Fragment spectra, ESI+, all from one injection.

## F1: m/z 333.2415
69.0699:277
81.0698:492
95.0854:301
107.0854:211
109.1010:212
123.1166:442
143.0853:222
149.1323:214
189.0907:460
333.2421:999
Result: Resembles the [M+H]+ spectrum of FA 20:4 (m/z 305.2475); the precursor differs by +CO. (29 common, 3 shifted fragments) Formula C21H32O3, [M+H]+. The formula is firmer than the structure. Retention time: 310 s.
Peak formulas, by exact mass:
- 69.0699 C5H9+
- 81.0698 C6H9+
- 95.0854 C7H11+
- 107.0854 C8H11+
- 109.1010 C8H13+
- 123.1166 C9H15+
- 149.1323 C11H17+ (loss of C10H16O3)
- 189.0907 C12H13O2+ (loss of C9H20O)
- 333.2421 precursor

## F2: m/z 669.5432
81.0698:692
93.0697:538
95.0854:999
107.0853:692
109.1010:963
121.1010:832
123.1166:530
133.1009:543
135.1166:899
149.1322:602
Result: C43H73O5+ fits the precursor and fragments; [M+H]+ of C43H72O5. Structure not assigned. Retention time: 309 s.
Peak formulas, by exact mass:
- 81.0698 C6H9+
- 93.0697 C7H9+
- 95.0854 C7H11+
- 107.0853 C8H11+
- 109.1010 C8H13+
- 121.1010 C9H13+
- 123.1166 C9H15+
- 133.1009 C10H13+
- 135.1166 C10H15+
- 149.1322 C11H17+

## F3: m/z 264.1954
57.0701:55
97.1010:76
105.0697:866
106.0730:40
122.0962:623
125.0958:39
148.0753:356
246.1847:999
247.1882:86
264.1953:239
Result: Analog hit: 3-hydroxynonanoyl phenethylamine | CCCCCCC(O)CC(=O)NCCc1ccccc1 | [M+H]+ | delta -14.0157 | -CH2. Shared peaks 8, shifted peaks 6. Likely C16H25NO2, observed as [M+H]+. Probably one CH2 fewer (demethylated form or lower homolog); the site is not known. Retention time: 306 s.
Peak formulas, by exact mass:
- 57.0701 C4H9+
- 97.1010 C7H13+ (loss of C9H13NO2)
- 105.0697 C8H9+ (loss of C8H17NO2)
- 122.0962 C8H12N+ (loss of C8H14O2)
- 125.0958 C8H13O+ (loss of C8H13NO)
- 148.0753 C9H10NO+ (loss of C7H16O)
- 246.1847 C16H24NO+ (loss of H2O)
- 264.1953 precursor

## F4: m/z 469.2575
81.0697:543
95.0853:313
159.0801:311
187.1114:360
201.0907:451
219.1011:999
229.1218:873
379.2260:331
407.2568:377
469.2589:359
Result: Tentative composition C28H37O6+. (p = 0.90). Retention time: 307 s.
Peak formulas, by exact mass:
- 81.0697 C6H9+
- 95.0853 C7H11+
- 159.0801 C11H11O+
- 187.1114 C13H15O+
- 201.0907 C13H13O2+
- 219.1011 C13H15O3+
- 229.1218 C15H17O2+
- 379.2260 C25H31O3+ (loss of C3H6O3)
- 407.2568 C27H35O3+ (loss of CH2O3)
- 469.2589 precursor

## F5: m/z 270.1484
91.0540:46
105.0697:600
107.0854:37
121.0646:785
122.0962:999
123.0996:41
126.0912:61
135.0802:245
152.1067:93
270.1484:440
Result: Likely formula C17H19NO2 ([M+H]+, ion C17H20NO2+). (p = 0.97). Retention time: 308 s.
Peak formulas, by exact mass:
- 91.0540 C7H7+ (loss of C10H13NO2)
- 105.0697 C8H9+ (loss of C9H11NO2)
- 121.0646 C8H9O+ (loss of C9H11NO)
- 122.0962 C8H12N+ (loss of C9H8O2)
- 126.0912 C7H12NO+ (loss of C10H8O)
- 135.0802 C9H11O+ (loss of C8H9NO)
- 152.1067 C9H14NO+ (loss of C8H6O)
- 270.1484 precursor
Structure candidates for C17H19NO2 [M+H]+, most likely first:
- 2-(4-methoxyphenyl)-N-(2-phenylethyl)acetamide, COc1ccc(CC(=O)NCCc2ccccc2)cc1, p=5%
- 2-(2-methoxyphenyl)-N-(2-phenylethyl)acetamide, COc1ccccc1CC(=O)NCCc1ccccc1, p=5%
- other, p=90%

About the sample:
Source: Alternaria
Instrument: Q Exactive
Preparation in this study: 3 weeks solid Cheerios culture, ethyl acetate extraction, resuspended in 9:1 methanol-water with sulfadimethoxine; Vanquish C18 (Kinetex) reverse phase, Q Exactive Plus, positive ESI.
Extract: ethyl acetate
Time: 3 weeks
Method: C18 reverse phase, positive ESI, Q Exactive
Material: fungal culture extract
Data set: Chemical and Genetic Fungal Diversity
Tags: LCMS, ALTERNARIA
